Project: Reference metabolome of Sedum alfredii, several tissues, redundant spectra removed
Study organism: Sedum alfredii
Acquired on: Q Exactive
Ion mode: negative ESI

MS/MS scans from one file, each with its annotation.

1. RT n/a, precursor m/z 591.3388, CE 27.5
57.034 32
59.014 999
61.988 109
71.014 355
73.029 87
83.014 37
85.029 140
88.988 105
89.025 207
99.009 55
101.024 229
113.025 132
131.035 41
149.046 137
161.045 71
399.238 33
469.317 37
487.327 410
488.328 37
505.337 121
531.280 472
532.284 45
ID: The ion is C29H51O12-.
Peak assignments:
- 59.014: C2H3O2-
- 71.014: C3H3O2-
- 73.029: C3H5O2-
- 85.029: C4H5O2-
- 88.988: C2HO4-
- 89.025: C3H5O3-
- 99.009: C4H3O3-
- 101.024: C4H5O3-
- 113.025: C5H5O3-
- 131.035: C5H7O4-
- 149.046: C5H9O5-
- 161.045: C6H9O5-

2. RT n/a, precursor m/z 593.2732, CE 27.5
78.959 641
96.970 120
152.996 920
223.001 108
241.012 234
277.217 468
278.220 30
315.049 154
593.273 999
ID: LPI 18:3, C27H47O12P, [M-H]-; lysophosphatidylinositol by its class-specific fragments.
Peak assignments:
- 78.959: O3P-
- 96.970: H2O4P-
- 152.996: C3H6O5P-
- 223.001: C6H8O7P-
- 241.012: C6H10O8P-
- 315.049: C9H16O10P-
- 593.273: C27H46O12P- precursor

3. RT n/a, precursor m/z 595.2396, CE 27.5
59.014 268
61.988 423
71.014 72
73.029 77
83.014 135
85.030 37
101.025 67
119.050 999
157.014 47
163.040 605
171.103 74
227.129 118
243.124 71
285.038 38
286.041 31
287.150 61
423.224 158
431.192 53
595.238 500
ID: The ion is C29H39O13-.
Peak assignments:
- 59.014: C2H3O2-
- 71.014: C3H3O2-
- 73.029: C3H5O2-
- 83.014: C4H3O2-
- 101.025: C4H5O3-
- 119.050: C8H7O-
- 157.014: C6H5O5-
- 163.040: C9H7O3-
- 171.103: C9H15O3-
- 227.129: C12H19O4-
- 431.192: C20H31O10-
- 595.238: C29H39O13- precursor

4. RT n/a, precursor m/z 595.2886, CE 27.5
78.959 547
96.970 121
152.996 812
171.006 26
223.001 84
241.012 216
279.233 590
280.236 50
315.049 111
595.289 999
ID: Level 3: LPI 18:2 | C27H49O12P | [M-H]-.
Peak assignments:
- 78.959: O3P-
- 96.970: H2O4P-
- 152.996: C3H6O5P-
- 241.012: C6H10O8P-
- 315.049: C9H16O10P-
- 595.289: C27H48O12P- precursor

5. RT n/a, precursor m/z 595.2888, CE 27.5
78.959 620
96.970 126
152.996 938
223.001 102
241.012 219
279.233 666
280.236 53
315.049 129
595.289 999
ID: Lipid: LPI 18:2 (C27H49O12P, [M-H]-). Double-bond position and branching are not determined.
Peak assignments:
- 78.959: O3P-
- 96.970: H2O4P-
- 152.996: C3H6O5P-
- 223.001: C6H8O7P-
- 241.012: C6H10O8P-
- 315.049: C9H16O10P-
- 595.289: C27H48O12P- precursor

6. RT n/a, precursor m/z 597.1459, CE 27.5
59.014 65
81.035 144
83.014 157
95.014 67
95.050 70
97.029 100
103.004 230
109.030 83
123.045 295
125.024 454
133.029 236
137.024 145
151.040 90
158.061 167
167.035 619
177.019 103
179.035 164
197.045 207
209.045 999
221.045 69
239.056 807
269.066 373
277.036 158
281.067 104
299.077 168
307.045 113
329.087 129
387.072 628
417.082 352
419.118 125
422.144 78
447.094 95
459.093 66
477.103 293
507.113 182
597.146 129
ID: Likely formula C26H30O16 ([M-H]-, ion C26H29O16-).
Peak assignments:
- 59.014: C2H3O2-
- 81.035: C5H5O-
- 83.014: C4H3O2-
- 95.014: C5H3O2-
- 95.050: C6H7O-
- 97.029: C5H5O2-
- 103.004: C3H3O4-
- 109.030: C6H5O2-
- 123.045: C7H7O2-
- 125.024: C6H5O3-
- 133.029: C8H5O2-
- 137.024: C7H5O3-
- 151.040: C8H7O3-
- 167.035: C8H7O4-
- 177.019: C9H5O4-
- 179.035: C9H7O4-
- 197.045: C9H9O5-
- 209.045: C10H9O5-
- 277.036: C13H9O7-
- 281.067: C13H13O7-
- 447.094: C21H19O11-
- 597.146: C26H29O16- precursor

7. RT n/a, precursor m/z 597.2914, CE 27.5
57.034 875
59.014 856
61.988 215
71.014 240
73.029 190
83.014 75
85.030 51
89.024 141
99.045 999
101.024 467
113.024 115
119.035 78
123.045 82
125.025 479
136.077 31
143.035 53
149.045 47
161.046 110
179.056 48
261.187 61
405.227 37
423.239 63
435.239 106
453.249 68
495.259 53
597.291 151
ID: The ion is C30H45O12-.
Peak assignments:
- 57.034: C3H5O-
- 59.014: C2H3O2-
- 71.014: C3H3O2-
- 73.029: C3H5O2-
- 83.014: C4H3O2-
- 85.030: C4H5O2-
- 89.024: C3H5O3-
- 99.045: C5H7O2-
- 101.024: C4H5O3-
- 113.024: C5H5O3-
- 119.035: C4H7O4-
- 123.045: C7H7O2-
- 125.025: C6H5O3-
- 143.035: C6H7O4-
- 149.045: C5H9O5-
- 161.046: C6H9O5-
- 261.187: C17H25O2-
- 453.249: C24H37O8-
- 597.291: C30H45O12- precursor

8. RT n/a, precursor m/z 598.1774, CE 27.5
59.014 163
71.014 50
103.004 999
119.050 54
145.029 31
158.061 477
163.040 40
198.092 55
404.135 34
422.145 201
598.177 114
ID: Likely formula C26H33NO15 ([M-H]-, ion C26H32NO15-).
Peak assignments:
- 59.014: C2H3O2-
- 71.014: C3H3O2-
- 103.004: C3H3O4-
- 119.050: C8H7O-
- 158.061: C10H8NO-
- 163.040: C9H7O3-
- 198.092: C13H12NO-
- 422.145: C17H26O12-•
- 598.177: C26H32NO15- precursor

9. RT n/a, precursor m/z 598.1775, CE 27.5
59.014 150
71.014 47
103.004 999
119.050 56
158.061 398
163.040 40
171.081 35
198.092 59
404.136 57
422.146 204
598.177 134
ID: Likely formula C26H33NO15 ([M-H]-, ion C26H32NO15-).
Peak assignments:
- 59.014: C2H3O2-
- 71.014: C3H3O2-
- 103.004: C3H3O4-
- 119.050: C8H7O-
- 158.061: C10H8NO-
- 163.040: C9H7O3-
- 198.092: C13H12NO-
- 404.136: C20H22NO8-
- 422.146: C20H24NO9-
- 598.177: C26H32NO15- precursor

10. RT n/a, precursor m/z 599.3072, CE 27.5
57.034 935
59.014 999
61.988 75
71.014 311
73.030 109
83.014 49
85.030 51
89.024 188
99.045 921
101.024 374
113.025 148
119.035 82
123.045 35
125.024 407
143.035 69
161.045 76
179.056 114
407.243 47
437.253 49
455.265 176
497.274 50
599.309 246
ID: Likely formula C30H48O12 ([M-H]-, ion C30H47O12-).
Peak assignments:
- 57.034: C3H5O-
- 59.014: C2H3O2-
- 71.014: C3H3O2-
- 73.030: C3H5O2-
- 83.014: C4H3O2-
- 85.030: C4H5O2-
- 89.024: C3H5O3-
- 99.045: C5H7O2-
- 101.024: C4H5O3-
- 113.025: C5H5O3-
- 119.035: C4H7O4-
- 125.024: C6H5O3-
- 143.035: C6H7O4-
- 161.045: C6H9O5-
- 179.056: C6H11O6-
- 455.265: C24H39O8-
- 599.309: C30H47O12- precursor

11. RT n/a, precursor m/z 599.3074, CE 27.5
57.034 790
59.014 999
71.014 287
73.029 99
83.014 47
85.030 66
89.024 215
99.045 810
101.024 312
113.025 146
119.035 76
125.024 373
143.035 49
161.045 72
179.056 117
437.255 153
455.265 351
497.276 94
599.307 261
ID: Likely formula C30H48O12 ([M-H]-, ion C30H47O12-).
Peak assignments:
- 57.034: C3H5O-
- 59.014: C2H3O2-
- 71.014: C3H3O2-
- 73.029: C3H5O2-
- 83.014: C4H3O2-
- 85.030: C4H5O2-
- 89.024: C3H5O3-
- 99.045: C5H7O2-
- 101.024: C4H5O3-
- 113.025: C5H5O3-
- 119.035: C4H7O4-
- 125.024: C6H5O3-
- 143.035: C6H7O4-
- 161.045: C6H9O5-
- 179.056: C6H11O6-
- 437.255: C24H37O7-
- 497.276: C26H41O9-
- 599.307: C30H47O12- precursor

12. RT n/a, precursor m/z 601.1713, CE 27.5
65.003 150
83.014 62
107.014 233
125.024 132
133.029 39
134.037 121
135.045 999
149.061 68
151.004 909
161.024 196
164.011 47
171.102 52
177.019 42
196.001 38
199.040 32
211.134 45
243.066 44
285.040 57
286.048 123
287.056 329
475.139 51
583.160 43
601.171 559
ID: Likely formula C33H30O11 ([M-H]-, ion C33H29O11-).
Peak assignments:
- 65.003: C4HO-
- 83.014: C4H3O2-
- 125.024: C6H5O3-
- 134.037: C8H6O2-•
- 135.045: C8H7O2-
- 149.061: C9H9O2-
- 161.024: C9H5O3-
- 171.102: C9H15O3-
- 177.019: C9H5O4-
- 243.066: C14H11O4-
- 285.040: C15H9O6-
- 287.056: C15H11O6-
- 601.171: C33H29O11- precursor

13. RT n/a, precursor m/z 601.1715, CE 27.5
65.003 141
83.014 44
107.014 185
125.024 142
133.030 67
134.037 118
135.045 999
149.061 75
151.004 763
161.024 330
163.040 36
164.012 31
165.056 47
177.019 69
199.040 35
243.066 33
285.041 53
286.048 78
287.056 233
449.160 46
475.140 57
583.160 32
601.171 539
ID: Likely formula C33H30O11 ([M-H]-, ion C33H29O11-).
Peak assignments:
- 65.003: C4HO-
- 83.014: C4H3O2-
- 125.024: C6H5O3-
- 133.030: C8H5O2-
- 134.037: C8H6O2-•
- 135.045: C8H7O2-
- 149.061: C9H9O2-
- 161.024: C9H5O3-
- 165.056: C9H9O3-
- 177.019: C9H5O4-
- 285.041: C15H9O6-
- 475.140: C27H23O8-
- 601.171: C33H29O11- precursor

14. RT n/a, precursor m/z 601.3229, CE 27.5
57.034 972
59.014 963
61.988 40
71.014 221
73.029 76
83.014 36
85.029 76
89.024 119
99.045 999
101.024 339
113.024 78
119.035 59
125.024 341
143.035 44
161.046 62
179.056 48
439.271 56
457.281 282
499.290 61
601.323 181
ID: The ion is C30H49O12-.
Peak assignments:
- 57.034: C3H5O-
- 59.014: C2H3O2-
- 71.014: C3H3O2-
- 73.029: C3H5O2-
- 85.029: C4H5O2-
- 89.024: C3H5O3-
- 99.045: C5H7O2-
- 101.024: C4H5O3-
- 113.024: C5H5O3-
- 119.035: C4H7O4-
- 125.024: C6H5O3-
- 143.035: C6H7O4-
- 161.046: C6H9O5-
- 179.056: C6H11O6-
- 439.271: C24H39O7-
- 601.323: C30H49O12- precursor

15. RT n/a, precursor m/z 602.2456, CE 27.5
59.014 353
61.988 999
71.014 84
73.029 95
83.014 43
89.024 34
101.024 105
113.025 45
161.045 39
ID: Best ion formula, uncertain: C27H40NO14-.
Peak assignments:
- 59.014: C2H3O2-
- 71.014: C3H3O2-
- 73.029: C3H5O2-
- 83.014: C4H3O2-
- 101.024: C4H5O3-
- 113.025: C5H5O3-

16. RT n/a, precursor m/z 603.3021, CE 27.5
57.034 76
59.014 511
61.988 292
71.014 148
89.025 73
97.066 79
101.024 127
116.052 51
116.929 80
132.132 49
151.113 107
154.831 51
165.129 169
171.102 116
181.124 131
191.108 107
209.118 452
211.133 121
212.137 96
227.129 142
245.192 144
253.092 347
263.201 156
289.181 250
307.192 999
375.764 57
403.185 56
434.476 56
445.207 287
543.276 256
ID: The ion is C29H47O13-.
Peak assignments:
- 57.034: C3H5O-
- 59.014: C2H3O2-
- 71.014: C3H3O2-
- 89.025: C3H5O3-
- 97.066: C6H9O-
- 101.024: C4H5O3-
- 151.113: C10H15O-
- 165.129: C11H17O-
- 171.102: C9H15O3-
- 181.124: C11H17O2-
- 191.108: C12H15O2-
- 227.129: C12H19O4-
- 245.192: C17H25O-
- 289.181: C18H25O3-
- 307.192: C18H27O4-

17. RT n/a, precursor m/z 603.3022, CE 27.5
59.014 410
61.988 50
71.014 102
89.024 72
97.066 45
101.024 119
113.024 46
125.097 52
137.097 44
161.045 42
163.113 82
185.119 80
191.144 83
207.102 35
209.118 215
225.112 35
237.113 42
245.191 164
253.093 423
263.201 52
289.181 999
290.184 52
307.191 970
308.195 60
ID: The ion is C29H47O13-.
Peak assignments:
- 59.014: C2H3O2-
- 71.014: C3H3O2-
- 89.024: C3H5O3-
- 97.066: C6H9O-
- 101.024: C4H5O3-
- 113.024: C5H5O3-
- 125.097: C8H13O-
- 137.097: C9H13O-
- 161.045: C6H9O5-
- 163.113: C11H15O-
- 185.119: C10H17O3-
- 191.144: C13H19O-
- 209.118: C12H17O3-
- 237.113: C13H17O4-
- 245.191: C17H25O-
- 253.093: C9H17O8-
- 289.181: C18H25O3-
- 307.191: C18H27O4-

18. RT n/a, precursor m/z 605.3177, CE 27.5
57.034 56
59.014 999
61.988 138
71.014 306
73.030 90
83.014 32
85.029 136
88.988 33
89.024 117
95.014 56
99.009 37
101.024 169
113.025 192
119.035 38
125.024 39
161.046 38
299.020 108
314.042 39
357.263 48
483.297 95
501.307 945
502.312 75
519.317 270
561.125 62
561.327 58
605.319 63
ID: The ion is C29H49O13-.
Peak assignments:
- 57.034: C3H5O-
- 59.014: C2H3O2-
- 71.014: C3H3O2-
- 73.030: C3H5O2-
- 85.029: C4H5O2-
- 89.024: C3H5O3-
- 95.014: C5H3O2-
- 101.024: C4H5O3-
- 113.025: C5H5O3-
- 483.297: C26H43O8-
- 501.307: C26H45O9-
- 519.317: C26H47O10- loss of C3H2O3
- 605.319: C29H49O13- precursor
